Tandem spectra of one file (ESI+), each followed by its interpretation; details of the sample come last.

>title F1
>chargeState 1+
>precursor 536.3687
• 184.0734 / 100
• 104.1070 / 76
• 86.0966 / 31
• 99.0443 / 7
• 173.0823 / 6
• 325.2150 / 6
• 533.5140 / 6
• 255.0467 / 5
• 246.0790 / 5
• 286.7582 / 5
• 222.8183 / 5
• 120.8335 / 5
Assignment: Level 3: LPC 19:1 | C27H54NO7P | [M+H]+. RT = 6.7 min.
Fragment ions: 325.2150 = C15H34O5P+; 184.0734 = C5H15NO4P+; 104.1070 = C5H14NO+; 99.0443 = C5H7O2+; 86.0966 = C5H12N+

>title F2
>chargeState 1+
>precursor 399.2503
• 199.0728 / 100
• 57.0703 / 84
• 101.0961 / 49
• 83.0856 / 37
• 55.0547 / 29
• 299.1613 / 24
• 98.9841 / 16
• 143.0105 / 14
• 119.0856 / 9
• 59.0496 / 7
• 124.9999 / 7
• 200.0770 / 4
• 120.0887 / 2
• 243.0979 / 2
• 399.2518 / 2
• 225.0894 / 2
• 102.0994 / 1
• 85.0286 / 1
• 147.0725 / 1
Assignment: Best structure, with high confidence: Tri(butoxyethyl)phosphate, CCCCOCCOP(=O)(OCCOCCCC)OCCOCCCC (C18H39O7P, [M+H]+). Likely class: Organic phosphoric acids and derivatives. Confidence 0.97. RT = 6.6 min.
Chance of each structure for C18H39O7P [M+H]+: Tri(butoxyethyl)phosphate, CCCCOCCOP(=O)(OCCOCCCC)OCCOCCCC, p=0.97; other, p=0.03
Fragment ions: 399.2518 = C18H40O7P+ precursor; 299.1613 = C12H28O6P+ (*OP(=O)(OCCOCCCC)OCCOCCCC); 199.0728 = C6H16O5P+; 143.0105 = C2H8O5P+; 124.9999 = C2H6O4P+; 119.0856 = C9H11+; 101.0961 = C6H13O+ (*CCOCCCC); 98.9841 = H4O4P+; 83.0856 = C6H11+; 59.0496 = C3H7O+; 57.0703 = C4H9+ (*CCCC); 55.0547 = C4H7+

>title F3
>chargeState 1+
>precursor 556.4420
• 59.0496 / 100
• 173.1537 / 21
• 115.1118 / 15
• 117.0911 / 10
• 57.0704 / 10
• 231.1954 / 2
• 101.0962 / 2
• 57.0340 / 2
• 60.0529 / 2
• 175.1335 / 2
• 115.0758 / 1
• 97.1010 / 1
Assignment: Ion C28H62NO9+, likely [M+NH4]+ of C28H58O9; structure open. Likely class: Organooxygen compounds. Confidence 0.97. RT = 6.7 min.
Chance of each structure for C28H58O9 [M+NH4]+: CCCCOCC(C)OCC(C)OCC(C)OCC(C)OCC(C)OCC(C)OCC(C)OCC(C)O, p=0.49; CCCCOC(C)COC(C)COC(C)COC(C)COC(C)COC(C)COC(C)COC(C)CO, p=0.08; other, p=0.43
Fragment ions: 173.1537 = C10H21O2+; 117.0911 = C6H13O2+; 115.1118 = C7H15O+; 59.0496 = C3H7O+; 57.0704 = C4H9+

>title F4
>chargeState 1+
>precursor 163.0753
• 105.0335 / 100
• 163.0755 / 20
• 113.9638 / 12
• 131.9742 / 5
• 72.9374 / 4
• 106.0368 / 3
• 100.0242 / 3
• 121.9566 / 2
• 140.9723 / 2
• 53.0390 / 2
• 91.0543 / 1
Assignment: The ion is C10H11O2+. Confidence 0.92. RT = 6.3 min.
Chance of each structure: Benzoylacetone, CC(=O)CC(=O)c1ccccc1 as [M+H]+, p=0.30; Allyl benzoate, C=CCOC(=O)c1ccccc1 as [M+H]+, p=0.06; 2-hydroxypropyl benzoate, CC(O)COC(=O)c1ccccc1 as [M+H-H2O]+, p=0.05; 3-hydroxypropyl benzoate, O=C(OCCCO)c1ccccc1 as [M+H-H2O]+, p=0.03; other, p=0.56
Fragment ions: 163.0755 = C10H11O2+ precursor; 105.0335 = C7H5O+ (loss of C3H6O)

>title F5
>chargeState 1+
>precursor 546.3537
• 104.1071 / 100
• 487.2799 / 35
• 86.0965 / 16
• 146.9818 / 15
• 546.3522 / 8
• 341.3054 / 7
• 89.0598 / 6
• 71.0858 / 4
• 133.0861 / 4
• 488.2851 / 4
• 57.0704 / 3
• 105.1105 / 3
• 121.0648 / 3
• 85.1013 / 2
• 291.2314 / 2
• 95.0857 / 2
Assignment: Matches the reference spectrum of LPC 18:0: C26H54NO7P, ion [M+Na]+. Branching and the place of the chain on the backbone are not determined. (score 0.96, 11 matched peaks). RT = 6.8 min.
Fragment ions: 546.3522 = C26H54NNaO7P+ precursor; 487.2799 = C23H45NaO7P+ (loss of C3H9N); 341.3054 = C21H41O3+; 146.9818 = C2H5NaO4P+; 104.1071 = C5H14NO+; 95.0857 = C7H11+; 86.0965 = C5H12N+; 85.1013 = C6H13+; 71.0858 = C5H11+; 57.0704 = C4H9+

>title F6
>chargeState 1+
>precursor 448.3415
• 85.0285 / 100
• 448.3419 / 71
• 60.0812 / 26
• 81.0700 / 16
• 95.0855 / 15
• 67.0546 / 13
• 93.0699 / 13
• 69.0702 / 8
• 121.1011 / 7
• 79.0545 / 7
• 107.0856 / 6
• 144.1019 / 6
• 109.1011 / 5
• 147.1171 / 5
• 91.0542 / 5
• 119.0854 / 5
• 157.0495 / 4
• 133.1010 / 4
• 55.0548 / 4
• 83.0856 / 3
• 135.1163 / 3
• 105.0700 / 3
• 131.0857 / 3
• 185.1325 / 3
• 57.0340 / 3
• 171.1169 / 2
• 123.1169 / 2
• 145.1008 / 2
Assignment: C27H45NO4, seen as [M+H]+: CAR 20:4. RT = 6.4 min.
Fragment ions: 448.3419 = C27H46NO4+ precursor; 185.1325 = C14H17+; 171.1169 = C13H15+; 157.0495 = C7H9O4+; 147.1171 = C11H15+; 145.1008 = C11H13+; 144.1019 = C7H14NO2+; 135.1163 = C10H15+; 133.1010 = C10H13+; 131.0857 = C10H11+; 123.1169 = C9H15+; 121.1011 = C9H13+; 119.0854 = C9H11+; 109.1011 = C8H13+; 107.0856 = C8H11+; 105.0700 = C8H9+; 95.0855 = C7H11+; 93.0699 = C7H9+; 91.0542 = C7H7+; 85.0285 = C4H5O2+; 83.0856 = C6H11+; 81.0700 = C6H9+; 79.0545 = C6H7+; 69.0702 = C5H9+; 67.0546 = C5H7+; 60.0812 = C3H10N+; 57.0340 = C3H5O+; 55.0548 = C4H7+

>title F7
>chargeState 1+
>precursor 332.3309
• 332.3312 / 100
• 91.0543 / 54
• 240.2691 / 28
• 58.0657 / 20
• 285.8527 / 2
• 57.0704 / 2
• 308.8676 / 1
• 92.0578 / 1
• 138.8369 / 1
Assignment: The ion is C23H42N+. Confidence 1.00. RT = 6.8 min.
Fragment ions: 332.3312 = C23H42N+ precursor; 240.2691 = C16H34N+ (loss of C7H8); 91.0543 = C7H7+; 58.0657 = C3H8N+

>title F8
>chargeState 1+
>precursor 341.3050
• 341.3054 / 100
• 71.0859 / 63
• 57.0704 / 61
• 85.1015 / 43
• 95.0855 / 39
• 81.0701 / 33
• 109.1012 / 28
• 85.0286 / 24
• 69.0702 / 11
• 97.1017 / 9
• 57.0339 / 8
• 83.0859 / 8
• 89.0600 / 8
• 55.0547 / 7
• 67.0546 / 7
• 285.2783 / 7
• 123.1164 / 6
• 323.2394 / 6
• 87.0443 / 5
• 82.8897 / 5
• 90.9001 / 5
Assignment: The ion is C21H41O3+. Likely class: Glycerolipids. Confidence 1.00. RT = 6.6 min.
Fragment ions: 341.3054 = C21H41O3+ precursor; 285.2783 = C18H37O2+ (loss of C3H4O); 123.1164 = C9H15+; 109.1012 = C8H13+; 97.1017 = C7H13+; 95.0855 = C7H11+; 87.0443 = C4H7O2+; 85.1015 = C6H13+; 85.0286 = C4H5O2+; 83.0859 = C6H11+; 81.0701 = C6H9+; 71.0859 = C5H11+; 69.0702 = C5H9+; 67.0546 = C5H7+; 57.0704 = C4H9+; 57.0339 = C3H5O+; 55.0547 = C4H7+

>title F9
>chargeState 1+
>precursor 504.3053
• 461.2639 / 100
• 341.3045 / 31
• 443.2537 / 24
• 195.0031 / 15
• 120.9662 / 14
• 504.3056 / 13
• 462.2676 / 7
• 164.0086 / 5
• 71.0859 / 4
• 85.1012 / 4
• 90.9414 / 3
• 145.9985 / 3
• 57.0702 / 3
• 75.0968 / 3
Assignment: LPE 18:0, C23H48NO7P, [M+Na]+ (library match). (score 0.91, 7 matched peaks). RT = 6.7 min.
Fragment ions: 504.3056 = C23H48NNaO7P+ precursor; 461.2639 = C21H43NaO7P+ (loss of C2H5N); 443.2537 = C21H41NaO6P+ (loss of C2H7NO); 341.3045 = C21H41O3+ (loss of C2H7NNaO4P); 195.0031 = C3H9NaO6P+; 164.0086 = C2H8NNaO4P+; 145.9985 = C2H6NNaO3P+

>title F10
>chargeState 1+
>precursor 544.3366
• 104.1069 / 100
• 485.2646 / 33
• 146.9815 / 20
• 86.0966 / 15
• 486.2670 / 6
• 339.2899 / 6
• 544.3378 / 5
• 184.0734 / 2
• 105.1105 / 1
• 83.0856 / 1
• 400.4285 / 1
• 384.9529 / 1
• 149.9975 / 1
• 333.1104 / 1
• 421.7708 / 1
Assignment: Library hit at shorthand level: LPC 18:1 | C26H52NO7P | [M+Na]+. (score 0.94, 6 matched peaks). RT = 6.4 min.
Fragment ions: 544.3378 = C26H52NNaO7P+ precursor; 485.2646 = C23H43NaO7P+ (loss of C3H9N); 339.2899 = C21H39O3+; 146.9815 = C2H5NaO4P+; 104.1069 = C5H14NO+; 86.0966 = C5H12N+; 83.0856 = C6H11+

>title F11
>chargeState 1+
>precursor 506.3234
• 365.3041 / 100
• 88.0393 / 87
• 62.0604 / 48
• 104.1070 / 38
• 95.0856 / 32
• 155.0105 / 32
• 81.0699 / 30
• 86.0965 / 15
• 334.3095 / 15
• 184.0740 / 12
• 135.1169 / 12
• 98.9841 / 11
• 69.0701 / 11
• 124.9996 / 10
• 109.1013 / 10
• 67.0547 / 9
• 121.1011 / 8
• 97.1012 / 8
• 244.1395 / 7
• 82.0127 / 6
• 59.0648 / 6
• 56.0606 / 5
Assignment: The ion is C25H49NO7P+. Confidence 1.00. RT = 6.5 min.
Fragment ions: 365.3041 = C23H41O3+ (loss of C2H8NO4P); 334.3095 = C22H40NO+ (loss of C3H9O6P); 184.0740 = C5H15NO4P+; 155.0105 = C3H8O5P+; 135.1169 = C10H15+; 124.9996 = C2H6O4P+; 121.1011 = C9H13+; 109.1013 = C8H13+; 104.1070 = C5H14NO+; 98.9841 = H4O4P+; 97.1012 = C7H13+; 95.0856 = C7H11+; 88.0393 = C3H6NO2+; 86.0965 = C5H12N+; 81.0699 = C6H9+; 69.0701 = C5H9+; 67.0547 = C5H7+; 62.0604 = C2H8NO+

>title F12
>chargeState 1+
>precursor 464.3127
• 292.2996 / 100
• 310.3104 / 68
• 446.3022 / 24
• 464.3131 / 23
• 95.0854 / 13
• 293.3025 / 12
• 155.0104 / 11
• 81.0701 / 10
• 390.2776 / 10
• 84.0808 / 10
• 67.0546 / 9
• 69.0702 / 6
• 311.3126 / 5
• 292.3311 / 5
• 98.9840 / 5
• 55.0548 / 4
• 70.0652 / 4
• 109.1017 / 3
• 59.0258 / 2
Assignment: Ion C23H47NO6P+, likely [M+H]+ of C23H46NO6P; structure open. Confidence 0.98. RT = 6.5 min.
Chance of each structure for C23H46NO6P [M+H]+: CCCCCC=CCC=CCCCCCCCCNCCOP(=O)(O)OCC(O)CO (in silico), p=0.13; other, p=0.87
Fragment ions: 464.3131 = C23H47NO6P+ precursor; 446.3022 = C23H45NO5P+ (loss of H2O); 390.2776 = C20H41NO4P+ (loss of C3H6O2); 310.3104 = C20H40NO+ (loss of C3H7O5P); 292.2996 = C20H38N+ (loss of C3H9O6P); 155.0104 = C3H8O5P+; 98.9840 = H4O4P+; 95.0854 = C7H11+; 84.0808 = C5H10N+; 81.0701 = C6H9+; 70.0652 = C4H8N+; 69.0702 = C5H9+; 67.0546 = C5H7+; 55.0548 = C4H7+

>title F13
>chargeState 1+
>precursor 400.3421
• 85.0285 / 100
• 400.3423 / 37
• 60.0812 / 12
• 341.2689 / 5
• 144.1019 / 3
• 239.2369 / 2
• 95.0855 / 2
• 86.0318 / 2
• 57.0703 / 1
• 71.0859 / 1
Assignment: The ion is C23H46NO4+. Likely class: Fatty Acyls. Confidence 1.00. RT = 6.6 min.
Fragment ions: 400.3423 = C23H46NO4+ precursor; 341.2689 = C20H37O4+ (loss of C3H9N); 85.0285 = C4H5O2+; 60.0812 = C3H10N+

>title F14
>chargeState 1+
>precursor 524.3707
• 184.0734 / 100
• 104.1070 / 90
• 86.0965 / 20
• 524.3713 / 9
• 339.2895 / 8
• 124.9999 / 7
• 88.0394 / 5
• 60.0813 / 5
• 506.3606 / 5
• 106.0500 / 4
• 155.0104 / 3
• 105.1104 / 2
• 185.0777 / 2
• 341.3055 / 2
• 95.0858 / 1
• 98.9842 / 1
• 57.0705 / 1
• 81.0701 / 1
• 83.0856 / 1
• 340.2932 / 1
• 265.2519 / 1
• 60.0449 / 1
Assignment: [M+H]+ of LPC 18:0, C26H54NO7P (rule-based lipid annotation). RT = 6.8 min.
Fragment ions: 524.3713 = C26H55NO7P+ precursor; 506.3606 = C26H53NO6P+ (loss of H2O); 339.2895 = C21H39O3+ (loss of C5H16NO4P); 184.0734 = C5H15NO4P+; 124.9999 = C2H6O4P+; 104.1070 = C5H14NO+; 88.0394 = C3H6NO2+; 86.0965 = C5H12N+; 60.0813 = C3H10N+

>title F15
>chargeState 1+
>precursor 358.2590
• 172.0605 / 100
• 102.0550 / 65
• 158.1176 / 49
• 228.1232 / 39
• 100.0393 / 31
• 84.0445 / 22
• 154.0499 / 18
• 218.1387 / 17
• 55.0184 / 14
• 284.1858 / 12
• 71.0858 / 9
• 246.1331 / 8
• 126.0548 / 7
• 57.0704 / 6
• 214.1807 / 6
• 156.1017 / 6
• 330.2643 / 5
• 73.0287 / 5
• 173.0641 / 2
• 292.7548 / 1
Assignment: Ion C19H36NO5+, likely [M+H]+ of C19H35NO5; structure open. Confidence 0.92. RT = 6.7 min.
Fragment ions: 330.2643 = C18H36NO4+ (loss of CO); 284.1858 = C15H26NO4+ (loss of C4H10O); 246.1331 = C11H20NO5+ (loss of C8H16); 228.1232 = C11H18NO4+ (loss of C8H18O); 218.1387 = C10H20NO4+ (loss of C9H16O); 214.1807 = C12H24NO2+ (loss of C7H12O3); 172.0605 = C7H10NO4+ (loss of C12H26O); 158.1176 = C8H16NO2+; 156.1017 = C8H14NO2+; 154.0499 = C7H8NO3+; 126.0548 = C6H8NO2+; 102.0550 = C4H8NO2+; 100.0393 = C4H6NO2+; 84.0445 = C4H6NO+; 73.0287 = C3H5O2+; 71.0858 = C5H11+; 57.0704 = C4H9+; 55.0184 = C3H3O+

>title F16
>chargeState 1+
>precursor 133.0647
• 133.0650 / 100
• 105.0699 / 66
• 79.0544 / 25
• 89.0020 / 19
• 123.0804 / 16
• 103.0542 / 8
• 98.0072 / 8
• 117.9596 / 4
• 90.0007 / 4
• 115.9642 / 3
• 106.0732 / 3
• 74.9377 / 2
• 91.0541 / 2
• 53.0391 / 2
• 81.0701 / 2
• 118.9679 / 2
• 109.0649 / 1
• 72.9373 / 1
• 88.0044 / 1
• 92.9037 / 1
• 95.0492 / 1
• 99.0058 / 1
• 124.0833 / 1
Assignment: The ion is C9H9O+. Confidence 1.00. RT = 6.3 min.
Fragment ions: 133.0650 = C9H9O+ precursor; 105.0699 = C8H9+ (loss of CO); 103.0542 = C8H7+ (loss of CH2O); 79.0544 = C6H7+ (loss of C3H2O)

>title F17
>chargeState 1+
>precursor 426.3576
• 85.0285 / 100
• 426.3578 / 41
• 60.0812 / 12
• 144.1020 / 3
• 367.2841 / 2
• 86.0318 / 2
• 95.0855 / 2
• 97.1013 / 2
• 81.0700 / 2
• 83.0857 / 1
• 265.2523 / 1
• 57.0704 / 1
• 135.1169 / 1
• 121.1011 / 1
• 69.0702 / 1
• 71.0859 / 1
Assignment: The ion is C25H48NO4+. Confidence 1.00. RT = 6.8 min.
Fragment ions: 426.3578 = C25H48NO4+ precursor; 85.0285 = C4H5O2+; 60.0812 = C3H10N+

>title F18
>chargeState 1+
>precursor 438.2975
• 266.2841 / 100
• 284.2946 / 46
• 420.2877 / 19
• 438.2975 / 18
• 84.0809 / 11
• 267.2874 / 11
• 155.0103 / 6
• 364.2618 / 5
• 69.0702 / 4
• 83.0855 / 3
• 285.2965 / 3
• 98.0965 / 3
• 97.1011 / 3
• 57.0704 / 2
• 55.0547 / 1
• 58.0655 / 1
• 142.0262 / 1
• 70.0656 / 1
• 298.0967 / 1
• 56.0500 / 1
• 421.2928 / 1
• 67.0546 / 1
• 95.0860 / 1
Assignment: C21H44NO6P, seen as [M+H]+: LPE O-16:1. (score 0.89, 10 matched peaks). RT = 6.3 min.
Fragment ions: 438.2975 = C21H45NO6P+ precursor; 420.2877 = C21H43NO5P+ (loss of H2O); 364.2618 = C18H39NO4P+ (loss of C3H6O2); 284.2946 = C18H38NO+ (loss of C3H7O5P); 266.2841 = C18H36N+ (loss of C3H9O6P); 155.0103 = C3H8O5P+; 142.0262 = C2H9NO4P+; 98.0965 = C6H12N+; 97.1011 = C7H13+; 95.0860 = C7H11+; 84.0809 = C5H10N+; 83.0855 = C6H11+

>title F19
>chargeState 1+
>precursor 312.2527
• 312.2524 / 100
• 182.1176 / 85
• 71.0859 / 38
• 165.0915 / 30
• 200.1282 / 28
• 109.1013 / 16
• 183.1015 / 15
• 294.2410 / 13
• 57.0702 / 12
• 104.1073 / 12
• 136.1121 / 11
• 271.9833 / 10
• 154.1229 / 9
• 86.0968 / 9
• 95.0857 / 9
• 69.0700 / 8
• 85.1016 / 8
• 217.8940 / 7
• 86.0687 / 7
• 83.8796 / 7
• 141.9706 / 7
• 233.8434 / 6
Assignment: The ion is C18H34NO3+. Confidence 0.98. RT = 6.3 min.
Fragment ions: 312.2524 = C18H34NO3+ precursor; 200.1282 = C10H18NO3+ (loss of C8H16); 183.1015 = C10H15O3+ (loss of C8H19N); 182.1176 = C10H16NO2+ (loss of C8H18O); 165.0915 = C10H13O2+ (loss of C8H21NO); 154.1229 = C9H16NO+ (loss of C9H18O2); 136.1121 = C9H14N+ (loss of C9H20O3); 109.1013 = C8H13+; 104.1073 = C5H14NO+; 95.0857 = C7H11+; 86.0968 = C5H12N+; 85.1016 = C6H13+; 71.0859 = C5H11+; 69.0700 = C5H9+; 57.0702 = C4H9+

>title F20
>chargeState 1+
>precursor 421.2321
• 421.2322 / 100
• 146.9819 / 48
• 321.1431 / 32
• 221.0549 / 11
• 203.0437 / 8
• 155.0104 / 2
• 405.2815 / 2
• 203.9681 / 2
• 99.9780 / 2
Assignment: Ion C18H39NaO7P+, likely [M+Na]+ of C18H39O7P; structure open. Confidence 1.00. RT = 6.6 min.
Chance of each structure for C18H39O7P [M+Na]+: Tri(butoxyethyl)phosphate, CCCCOCCOP(=O)(OCCOCCCC)OCCOCCCC, p=0.17; other, p=0.83
Fragment ions: 421.2322 = C18H39NaO7P+ precursor; 321.1431 = C12H27NaO6P+ (loss of C6H12O); 221.0549 = C6H15NaO5P+; 203.0437 = C6H13NaO4P+; 146.9819 = C2H5NaO4P+

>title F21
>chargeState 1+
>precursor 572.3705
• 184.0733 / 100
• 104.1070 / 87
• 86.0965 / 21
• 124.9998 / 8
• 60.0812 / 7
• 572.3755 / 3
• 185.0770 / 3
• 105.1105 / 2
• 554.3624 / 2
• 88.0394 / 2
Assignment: lysophosphatidylcholine; LPC 22:4; C30H54NO7P; [M+H]+. Double-bond position and branching are not determined. RT = 6.5 min.
Fragment ions: 572.3755 = C30H55NO7P+ precursor; 184.0733 = C5H15NO4P+; 124.9998 = C2H6O4P+; 104.1070 = C5H14NO+; 86.0965 = C5H12N+; 60.0812 = C3H10N+

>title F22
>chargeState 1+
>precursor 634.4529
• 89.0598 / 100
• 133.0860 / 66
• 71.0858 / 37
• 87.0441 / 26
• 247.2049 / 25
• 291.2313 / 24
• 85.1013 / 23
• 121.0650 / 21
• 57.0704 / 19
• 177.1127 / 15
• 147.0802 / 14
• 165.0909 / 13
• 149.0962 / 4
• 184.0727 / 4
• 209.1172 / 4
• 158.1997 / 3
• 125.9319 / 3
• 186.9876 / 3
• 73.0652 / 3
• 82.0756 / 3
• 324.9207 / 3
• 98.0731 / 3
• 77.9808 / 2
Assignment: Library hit: Nonoxynol-9; C33H60O10; [M+NH4]+; CCCCCCCCCc1ccc(OCCOCCOCCOCCOCCOCCOCCOCCOCCO)cc1. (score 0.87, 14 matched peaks). RT = 6.9 min.
Fragment ions: 291.2313 = C19H31O2+ (*CCOCCOc1ccc(CCCCCCCCC)cc1); 247.2049 = C17H27O+ (*CCOc1ccc(CCCCCCCCC)cc1); 209.1172 = C12H17O3+; 177.1127 = C8H17O4+ (*CCOCCOCCOCCO); 165.0909 = C10H13O2+; 149.0962 = C10H13O+; 147.0802 = C10H11O+; 133.0860 = C6H13O3+ (*CCOCCOCCO); 121.0650 = C8H9O+; 89.0598 = C4H9O2+ (*CCOCCO); 87.0441 = C4H7O2+; 85.1013 = C6H13+ (*CCCCCC); 71.0858 = C5H11+ (*CCCCC); 57.0704 = C4H9+ (*CCCC)

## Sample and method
Source: Mus musculus
Instrument: Q Exactive
Preparation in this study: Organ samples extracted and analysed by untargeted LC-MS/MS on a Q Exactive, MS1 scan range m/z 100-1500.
Material: brain
Sex: female
Title: ABX 3D Mouse Plates 22-28
Tags: 3DMouse
MassIVE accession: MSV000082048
